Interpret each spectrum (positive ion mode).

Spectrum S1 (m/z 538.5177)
strong (>30%): 264.2699 [C18H34N+] 520.5107 [C34H66NO2+]
medium (5-30%): 252.2709 282.2810 [C18H36NO+] 502.4986 [C34H64NO+] 538.5214 [C34H68NO3+ precursor]
Result: Fragments are those of a ceramide. Mass fits Cer 18:1;O2/16:0, C34H67NO3, as [M+H]+. Observed at 6.8 min.

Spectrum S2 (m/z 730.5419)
strong (>30%): 385.2742 [C25H37O3+] 730.5421 [C47H72NO5+ precursor]
medium (5-30%): 568.5673 695.5030 [C47H67O4+] 713.5154 [C47H69O5+]
weak (<5%): 184.0738 293.2263 [C22H29+] 311.2393 [C22H31O+] 550.5591
Result: Lipid: DG 22:6_22:6 (C47H68O5, [M+NH4]+). Observed at 6.9 min.

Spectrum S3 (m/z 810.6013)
strong (>30%): 810.5966 [C46H85NO8P+ precursor]
medium (5-30%): 184.0727 [C5H15NO4P+] 808.0128
weak (<5%): 86.0979 125.0000 [C2H6O4P+] 184.8571 184.9614 185.1674 524.3698 [C26H55NO7P+]
Result: Level 3: PC 38:4 | C46H84NO8P | [M+H]+. Observed at 7.0 min.

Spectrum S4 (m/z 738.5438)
strong (>30%): 738.5429 [C42H77NO7P+ precursor]
medium (5-30%): 361.2731 [C23H37O3+] 378.2767 [C19H41NO4P+] 597.5222 [C40H69O3+]
weak (<5%): 184.0729 [C5H15NO4P+] 203.1791 [C15H23+] 280.2994 [C19H38N+] 293.2826 [C20H37O+] 484.2840 [C25H43NO6P+] 720.5283
Result: Composition C42H77NO7P+; not identified further. Observed at 7.0 min.

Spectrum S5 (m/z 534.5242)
strong (>30%): 264.2694 [C18H34N+] 534.5256 [C35H68NO2+ precursor]
medium (5-30%): 252.2697 [C17H34N+] 282.2800 [C18H36NO+] 516.5118 [C35H66NO+]
Result: Composition C35H68NO2+; not identified further. Observed at 7.1 min.

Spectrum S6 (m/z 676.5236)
strong (>30%): 313.2745 [C19H37O3+] 676.5275 [C37H75NO7P+ precursor]
medium (5-30%): 285.2428 [C17H33O3+] 364.2612 [C18H39NO4P+] 392.2933 [C20H43NO4P+] 535.5084 [C35H67O3+]
weak (<5%): 266.2833 [C18H36N+] 279.2715 436.2812 [C21H43NO6P+] 658.5215 [C37H73NO6P+]
Result: C37H75NO7P+; most likely C37H74NO7P as [M+H]+. No structure assigned. Observed at 7.1 min.

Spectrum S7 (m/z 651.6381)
strong (>30%): 264.2676 [C18H34N+] 534.5226 [C35H68NO2+] 552.5341 [C35H70NO3+]
medium (5-30%): 516.5159 651.6374 [C41H83N2O3+ precursor]
weak (<5%): 282.2821
Result: Lipid Cer 41:2;O2 (C41H79NO3, [M+NH4]+); chains and positions are not fixed. Observed at 7.2 min.

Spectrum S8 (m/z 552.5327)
strong (>30%): 264.2691 [C18H34N+] 534.5244 [C35H68NO2+]
medium (5-30%): 252.2690 [C17H34N+] 282.2801 [C18H36NO+] 516.5146 [C35H66NO+] 552.5345 [C35H70NO3+ precursor]
Result: Level 3: Cer 18:1;O2/17:0 | C35H69NO3 | [M+H]+. Possibly an in-source product of S7. Observed at 7.2 min.

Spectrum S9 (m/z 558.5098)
strong (>30%): 285.2426 [C17H33O3+] 313.2734 [C19H37O3+] 523.4704 [C33H63O4+]
medium (5-30%): 541.4827 [C33H65O5+]
Result: Head-group and chain ions give diacylglycerol: DG 14:0_16:0, C33H64O5, [M+NH4]+. Observed at 7.3 min.

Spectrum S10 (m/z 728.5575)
strong (>30%): 339.2898 [C21H39O3+] 728.5576 [C41H79NO7P+ precursor]
medium (5-30%): 337.2724 [C21H37O3+] 390.2773 392.2910 [C20H43NO4P+] 587.5390 [C39H71O3+]
weak (<5%): 365.3033 [C23H41O3+] 462.2956 [C23H45NO6P+] 710.5464 [C41H77NO6P+]
Result: C41H79NO7P+; most likely C41H78NO7P as [M+H]+. No structure assigned. Observed at 7.3 min.

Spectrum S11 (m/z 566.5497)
strong (>30%): 264.2696 [C18H34N+] 548.5413 [C36H70NO2+]
medium (5-30%): 252.2684 [C17H34N+] 282.2804 [C18H36NO+] 530.5312 [C36H68NO+] 566.5529 [C36H72NO3+ precursor]
Result: Level 3: Cer 18:1;O2/18:0 | C36H71NO3 | [M+H]+. Observed at 7.3 min.

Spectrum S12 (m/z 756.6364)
strong (>30%): 576.5699 [C38H74NO2+] 615.5608 [C37H75O6+] 738.6231 [C44H84NO7+]
medium (5-30%): 264.2687 [C18H34N+] 558.5600 [C38H72NO+] 613.5544 [C41H73O3+] 614.5582
weak (<5%): 594.5809 [C38H76NO3+]
Result: C44H86NO8+; most likely C44H85NO8 as [M+H]+. No structure assigned. Class: Sphingolipids. Observed at 7.4 min.

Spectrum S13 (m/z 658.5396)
strong (>30%): 313.2744 [C19H37O3+] 658.5408 [C41H72NO5+ precursor]
medium (5-30%): 293.2267 [C22H29+] 311.2377 [C22H31O+] 385.2738 [C25H37O3+] 623.5023 [C41H67O4+] 641.5142 [C41H69O5+]
Result: Head-group and chain ions give diacylglycerol: DG 16:0_22:6, C41H68O5, [M+NH4]+. Observed at 7.4 min.

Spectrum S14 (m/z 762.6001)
strong (>30%): 184.0727 [C5H15NO4P+] 762.5973 [C42H85NO8P+ precursor]
medium (5-30%): 760.1680
weak (<5%): 86.0976 [C5H12N+] 124.9998 [C2H6O4P+] 184.8577 184.9630 185.0659 185.1682 524.3698 [C26H55NO7P+]
Result: PC 34:0, C42H84NO8P, [M+H]+; phosphatidylcholine by its class-specific fragments. Observed at 7.4 min.

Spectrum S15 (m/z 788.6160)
strong (>30%): 788.6137 [C44H87NO8P+ precursor]
medium (5-30%): 184.0730 [C5H15NO4P+] 786.1014
weak (<5%): 86.0982 125.0002 [C2H6O4P+] 184.8587 184.9659 185.0656 185.1689 504.3450 [C26H51NO6P+] 524.3711 [C26H55NO7P+] 605.5501 [C39H73O4+]
Result: PC 36:1, C44H86NO8P, [M+H]+; phosphatidylcholine by its class-specific fragments. Observed at 7.4 min.

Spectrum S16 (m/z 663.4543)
strong (>30%): 495.2642 [C30H40O4P+] 551.3288 [C34H48O4P+] 607.3887 [C38H56O4P+] 663.4532 [C42H64O4P+ precursor]
medium (5-30%): 439.2028 [C26H32O4P+]
weak (<5%): 383.1416 [C22H24O4P+]
Result: C42H63O4P, seen as [M+H]+. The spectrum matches Tris(2,4-di-tert-butylphenyl)phosphate, CC(C)(C)c1ccc(OP(=O)(Oc2ccc(C(C)(C)C)cc2C(C)(C)C)Oc2ccc(C(C)(C)C)cc2C(C)(C)C)c(C(C)(C)C)c1 (MSI level 2). Regioisomers cannot be ruled out by MS2. Observed at 7.5 min.

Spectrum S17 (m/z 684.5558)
strong (>30%): 339.2902 [C21H39O3+] 684.5545 [C43H74NO5+ precursor]
medium (5-30%): 293.2227 311.2398 385.2756 [C25H37O3+] 649.5136 667.5306 [C43H71O5+]
Result: Level 3: DG 18:1_22:6 | C43H70O5 | [M+NH4]+. Observed at 7.5 min.

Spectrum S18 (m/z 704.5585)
strong (>30%): 313.2740 [C19H37O3+] 392.2930 [C20H43NO4P+] 704.5587 [C39H79NO7P+ precursor]
medium (5-30%): 563.5396 [C37H71O3+]
weak (<5%): 184.0736 [C5H15NO4P+] 294.3158 [C20H40N+] 307.2988 [C21H39O+] 436.2814 [C21H43NO6P+]
Result: C39H79NO7P+; most likely C39H78NO7P as [M+H]+. No structure assigned. Observed at 7.6 min.

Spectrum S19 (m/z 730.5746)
strong (>30%): 339.2900 [C21H39O3+] 730.5734 [C41H81NO7P+ precursor]
medium (5-30%): 392.2924 [C20H43NO4P+] 589.5548 [C39H73O3+]
weak (<5%): 294.3148 [C20H40N+] 307.3003 [C21H39O+] 462.2988 [C23H45NO6P+] 712.5643 [C41H79NO6P+]
Result: C41H81NO7P+; most likely C41H80NO7P as [M+H]+. No structure assigned. Observed at 7.8 min.

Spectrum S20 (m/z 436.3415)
strong (>30%): 149.0233 [C8H5O3+] 391.2836 [C24H39O4+] 436.3445 [C26H46NO4+ precursor]
medium (5-30%): 167.0338 [C8H7O4+] 279.1595 [C16H23O4+]
weak (<5%): 71.0882 88.1126 113.1322 [C8H17+] 305.2320 353.1953 419.3149 [C26H43O4+]
Result: C26H46NO4+; most likely C26H42O4 as [M+NH4]+. No structure assigned. Observed at 7.8 min.

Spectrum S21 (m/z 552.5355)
strong (>30%): 264.2688 [C18H34N+] 282.2799 [C18H36NO+] 534.5217 [C35H68NO2+]
medium (5-30%): 534.4219
weak (<5%): 159.0793 175.1484 [C13H19+] 241.1966 [C18H25+] 335.2374 362.2574
Result: [M+H]+ of Cer 18:1;O2/17:0, C35H69NO3 (rule-based lipid annotation). Double-bond positions are not determined. Observed at 7.8 min.

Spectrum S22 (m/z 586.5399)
strong (>30%): 313.2740 [C19H37O3+] 551.5033 [C35H67O4+]
medium (5-30%): 569.5126 [C35H69O5+] 586.5402 [C35H72NO5+ precursor]
Result: Fragments are those of a diacylglycerol. Mass fits DG 16:0_16:0, C35H68O5, as [M+NH4]+. Observed at 7.9 min.

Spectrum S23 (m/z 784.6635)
strong (>30%): 604.6022 [C40H78NO2+] 725.5090 766.6577 [C46H88NO7+]
medium (5-30%): 146.9817 184.0738 264.2685 [C18H34N+] 579.5315 586.5935 [C40H76NO+] 601.5176 643.5914 [C39H79O6+]
weak (<5%): 622.6121 [C40H80NO3+]
Result: C46H90NO8+; most likely C46H89NO8 as [M+H]+. No structure assigned. Observed at 7.9 min.

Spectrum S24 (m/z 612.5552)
strong (>30%): 313.2739 [C19H37O3+] 339.2898 [C21H39O3+] 577.5185 [C37H69O4+]
medium (5-30%): 595.5287 [C37H71O5+] 612.5554 [C37H74NO5+ precursor]
Result: Lipid: DG 16:0_18:1 (C37H70O5, [M+NH4]+). Observed at 7.9 min.

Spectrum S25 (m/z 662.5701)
strong (>30%): 341.3053 [C21H41O3+] 361.2740 [C23H37O3+] 627.5344 [C41H71O4+] 645.5447 [C41H73O5+]
medium (5-30%): 203.1796 [C15H23+] 269.2267 [C20H29+] 287.2375 [C20H31O+] 662.5707 [C41H76NO5+ precursor]
Result: DG 18:0_20:4, C41H72O5, [M+NH4]+; diacylglycerol by its class-specific fragments. Chain lengths come from the fragments; sn-positions and double-bond positions are open. Observed at 8.0 min.

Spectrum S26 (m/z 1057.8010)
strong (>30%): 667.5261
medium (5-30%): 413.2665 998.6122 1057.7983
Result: Unassigned. Observed at 8.1 min.

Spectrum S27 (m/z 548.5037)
strong (>30%): 149.0599 [C9H9O2+] 419.3530 [C27H47O3+] 475.4154 [C31H55O3+] 548.5042 [C35H66NO3+ precursor]
medium (5-30%): 107.0500 [C7H7O+] 163.1110 [C11H15O+] 167.0703 [C9H11O3+] 531.4805 [C35H63O3+]
Result: Composition C35H66NO3+; not identified further. Class: Fatty Acyls. Observed at 8.2 min.

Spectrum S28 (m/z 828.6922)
strong (>30%): 630.6183 [C42H80NO2+] 648.6293 [C42H82NO3+] 810.6809 [C48H92NO8+] 828.6909 [C48H94NO9+ precursor]
medium (5-30%): 264.2690 [C18H34N+] 618.6174 [C41H80NO2+]
weak (<5%): 632.6335 [C42H82NO2+]
Result: C48H94NO9+; most likely C48H93NO9 as [M+H]+. No structure assigned. Observed at 8.2 min.

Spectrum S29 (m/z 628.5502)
strong (>30%): 411.3478 [C25H47O4+] 628.5497 [C37H74NO6+ precursor]
medium (5-30%): 355.2870 [C21H39O4+] 383.3177 [C23H43O4+] 439.3784 [C27H51O4+] 467.4116 [C29H55O4+] 495.4385 [C31H59O4+] 523.4706 [C33H63O4+]
weak (<5%): 183.1741 [C12H23O+] 327.2525 [C19H35O4+] 551.5071 [C35H67O4+] 626.5381
Result: [M+NH4]+ of TG 34:0, C37H70O6 (rule-based lipid annotation). Observed at 8.3 min.

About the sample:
Sample origin: Mus musculus
Material: retina
Health: diabetic
Enos background: +/+
Genotype: db/db
Data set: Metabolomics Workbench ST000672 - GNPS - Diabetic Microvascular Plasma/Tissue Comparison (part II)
